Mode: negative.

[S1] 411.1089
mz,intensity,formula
393.0983,100,C22H17O7- loss of H2O
164.0118,23,
394.1013,16,
59.0139,14,C2H3O2-
378.0746,9,
162.0325,8,
411.1083,8,C22H19O8- (precursor)
177.0198,8,C9H5O4-
179.0348,8,C9H7O4-
350.0797,6,
161.0245,6,C9H5O3-
189.0559,5,C11H9O3-
361.0721,5,C21H13O6- loss of CH6O2
365.1031,5,C21H17O6- loss of CH2O2
377.0667,5,C21H13O7- loss of CH6O
293.0459,5,C17H9O5-
383.1132,5,C21H19O7- loss of CO
322.0858,4,
217.0507,4,C12H9O4-
159.0454,4,
305.0818,4,
178.0269,4,
160.0164,4,
265.0509,3,
349.0703,3,
333.0771,3,
163.0772,3,
321.0406,3,
What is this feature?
Ion formula C22H19O8-; adduct and structure open. Collision energy 27.5.

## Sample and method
Organism listed for the study: Amorpha fruticosa
Mass spectrometer: Q Exactive
Study: Reference metabolome of Amorpha fruticosa, several tissues, redundant spectra removed
